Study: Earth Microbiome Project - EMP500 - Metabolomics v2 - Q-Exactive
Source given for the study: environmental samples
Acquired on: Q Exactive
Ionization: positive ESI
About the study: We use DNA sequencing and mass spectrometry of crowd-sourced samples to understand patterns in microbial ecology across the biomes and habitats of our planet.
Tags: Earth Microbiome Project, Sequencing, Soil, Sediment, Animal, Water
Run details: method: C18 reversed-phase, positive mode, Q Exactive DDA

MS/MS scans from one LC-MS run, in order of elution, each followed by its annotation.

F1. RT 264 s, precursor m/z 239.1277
[81.0700, 143][C6H9+] [95.0855, 237][C7H11+] [105.0699, 139][C8H9+] [119.0854, 185][C9H11+] [121.1011, 159] [133.1010, 275] [137.0961, 267][C9H13O+] [151.1117, 189][C10H15O+] [153.0546, 337][C8H9O3+] [161.0962, 371][C11H13O+] [165.0910, 182][C10H13O2+] [165.1274, 132][C11H17O+] [179.1066, 337][C11H15O2+] [189.0909, 159][C12H13O2+] [193.1222, 301][C12H17O2+] [221.0815, 269] [221.1169, 298][C13H17O3+] [239.1275, 1000][precursor]
Likely formula C13H18O4 ([M+H]+, ion C13H19O4+).
Ranked candidates for C13H18O4 [M+H]+: COC1=CC(=O)OC12CC(C)C(C)(O)C=C2C: 20% | something else: 80%

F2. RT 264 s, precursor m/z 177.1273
[69.0702, 68][C5H9+] [79.0544, 133][C6H7+] [81.0700, 375][C6H9+] [91.0542, 97][C7H7+] [93.0699, 528][C7H9+] [95.0855, 74][C7H11+] [105.0698, 143][C8H9+] [107.0854, 388][C8H11+] [117.0697, 67][C9H9+] [119.0854, 84][C9H11+] [121.0647, 78][C8H9O+] [121.1011, 245] [131.0854, 121][C10H11+] [133.1010, 270] [135.1166, 138] [149.1324, 392][C11H17+] [159.1167, 436][C12H15+] [177.1273, 1000][precursor]
The ion is C12H17O+.

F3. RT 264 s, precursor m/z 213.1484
[55.0547, 250][C4H7+] [67.0546, 254][C5H7+] [69.0702, 623][C5H9+] [79.0545, 228][C6H7+] [81.0701, 937][C6H9+] [83.0857, 489][C6H11+] [93.0699, 787][C7H9+] [95.0856, 712][C7H11+] [107.0854, 648][C8H11+] [109.1014, 285][C8H13+] [121.1011, 372] [125.0962, 451][C8H13O+] [135.1168, 448] [143.0856, 327][C11H11+] [149.1325, 1000][C11H17+] [157.1013, 771] [159.1171, 265][C12H15+] [171.1168, 669]
Formula only (level 4): ion C12H21O3+; adduct uncertain.

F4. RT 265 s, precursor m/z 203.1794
[67.0545, 44][C5H7+] [69.0702, 53][C5H9+] [81.0700, 166][C6H9+] [91.0542, 48][C7H7+] [93.0699, 78][C7H9+] [95.0855, 269][C7H11+] [105.0698, 246][C8H9+] [107.0855, 203][C8H11+] [109.1011, 194][C8H13+] [119.0855, 260][C9H11+] [121.1011, 146] [123.1166, 54][C9H15+] [133.1011, 282] [145.1010, 51][C11H13+] [147.1167, 532][C11H15+] [161.1324, 181][C12H17+] [175.1480, 68][C13H19+] [203.1793, 1000][precursor]
The ion is C15H23+.

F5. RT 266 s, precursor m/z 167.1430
[55.0547, 146][C4H7+] [57.0340, 78][C3H5O+] [67.0545, 91][C5H7+] [69.0702, 547][C5H9+] [71.0494, 78][C4H7O+] [81.0700, 283][C6H9+] [83.0856, 391][C6H11+] [93.0699, 417][C7H9+] [95.0855, 344][C7H11+] [97.0648, 103][C6H9O+] [97.1011, 92][C7H13+] [107.0854, 542][C8H11+] [109.1011, 221][C8H13+] [111.0804, 270][C7H11O+] [121.1011, 297] [123.1167, 182][C9H15+] [149.1324, 837][C11H17+] [167.1429, 1000][precursor]
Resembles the [M+H-2H2O]+ spectrum of 12-Hydroxy lauric acid (O=C(O)CCCCCCCCCCCO, m/z 181.1587); the precursor differs by -CH2. Ion formula C11H19O+.

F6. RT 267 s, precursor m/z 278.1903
[58.0656, 43][C3H8N+ dimethyliminium] [84.0808, 86][C5H10N+] [91.0542, 367][C7H7+ benzyl/tropylium] [105.0698, 292][C8H9+] [117.0698, 276][C9H9+] [129.0697, 35][C10H9+] [155.0854, 94][C12H11+] [178.0774, 27] [179.0855, 34][C14H11+] [191.0853, 139][C15H11+] [204.0932, 18] [205.1010, 57][C16H13+ (*C=C1c2ccccc2CCc2ccccc21)] [218.1090, 75][C17H14+•] [233.1324, 430][C18H17+] [278.1901, 1000][precursor]
Putatively Amitriptyline (C20H23N, [M+H]+): CN(C)CCC=C1c2ccccc2CCc2ccccc21. Class: Benzenoids > Dibenzocycloheptenes.

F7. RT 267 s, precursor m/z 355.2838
[69.0702, 99][C5H9+] [81.0700, 235][C6H9+] [85.0649, 102][C5H9O+] [93.0699, 153][C7H9+] [95.0855, 229][C7H11+] [97.0648, 135][C6H9O+] [107.0855, 257][C8H11+] [109.1012, 250][C8H13+] [121.1011, 245] [123.1167, 135][C9H15+] [133.1010, 129] [135.1168, 110] [139.1116, 688][C9H15O+] [151.1117, 1000][C10H15O+] [163.1480, 205][C12H19+] [169.1222, 183][C10H17O2+] [181.1585, 155][C12H21O+] [319.2624, 186][C21H35O2+]
Likely formula C21H38O4 ([M+H]+, ion C21H39O4+).

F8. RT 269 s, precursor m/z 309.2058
[81.0700, 872][C6H9+] [93.0698, 430][C7H9+] [95.0855, 969][C7H11+] [105.0697, 460][C8H9+] [107.0855, 512][C8H11+] [109.1011, 485][C8H13+] [119.0855, 419][C9H11+] [121.1011, 438] [123.0803, 1000][C8H11O+] [125.0959, 621][C8H13O+] [133.1009, 352] [139.1117, 385][C9H15O+] [181.0494, 427][C9H9O4+] [231.1015, 343] [263.0820, 384] [273.1847, 397][C18H25O2+] [291.1952, 607][C18H27O3+] [309.2044, 958][precursor]
The ion is C18H29O4+.

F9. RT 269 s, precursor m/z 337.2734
[69.0702, 147][C5H9+] [81.0700, 476][C6H9+] [85.0648, 183][C5H9O+] [93.0698, 236][C7H9+] [95.0855, 384][C7H11+] [97.0647, 157][C6H9O+] [107.0854, 301][C8H11+] [109.1011, 321][C8H13+] [119.0854, 141][C9H11+] [121.1011, 321] [123.1167, 201][C9H15+] [125.0960, 164][C8H13O+] [133.1010, 177] [135.1167, 165] [139.1116, 330][C9H15O+] [151.1116, 1000][C10H15O+] [163.1480, 186][C12H19+] [319.2635, 132][C21H35O2+]
The ion is C21H37O3+.

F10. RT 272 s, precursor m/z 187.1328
[67.0546, 73][C5H7+] [69.0337, 52][C4H5O+] [79.0543, 58][C6H7+] [81.0337, 59][C5H5O+] [81.0700, 919][C6H9+] [93.0699, 40][C7H9+] [95.0855, 1000][C7H11+] [99.0804, 350][C6H11O+] [105.0698, 47][C8H9+] [123.0803, 401][C8H11O+] [131.0855, 94] [145.1010, 196] [159.1167, 82] [169.1222, 54][C10H17O2+]
The ion is C10H19O3+.

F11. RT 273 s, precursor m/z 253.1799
[55.0547, 280][C4H7+] [67.0545, 267][C5H7+] [69.0338, 240][C4H5O+] [69.0702, 835][C5H9+] [81.0700, 710][C6H9+] [83.0856, 455][C6H11+] [93.0699, 261][C7H9+] [95.0855, 1000][C7H11+] [97.1012, 271][C7H13+] [105.0699, 281][C8H9+] [107.0855, 378][C8H11+] [109.1012, 973][C8H13+] [111.0804, 240][C7H11O+] [121.1010, 304] [123.1168, 322][C9H15+] [125.0960, 374][C8H13O+] [133.1011, 316] [147.1168, 313][C11H15+]
The ion is C15H25O3+.

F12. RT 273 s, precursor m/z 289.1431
[55.0547, 72][C4H7+] [81.0700, 115][C6H9+] [93.0699, 115][C7H9+] [95.0855, 129][C7H11+] [97.1012, 65][C7H13+] [107.0855, 145][C8H11+] [109.1011, 151][C8H13+] [119.0855, 76][C9H11+] [121.1010, 108] [125.0961, 165][C8H13O+] [137.0959, 66][C9H13O+] [149.0959, 89][C10H13O+] [153.0545, 1000][C8H9O3+] [177.0546, 149][C10H9O3+] [191.0701, 580][C11H11O3+] [207.0651, 83][C11H11O4+] [271.1328, 387][C17H19O3+] [289.1426, 390][precursor]
The ion is C17H21O4+.
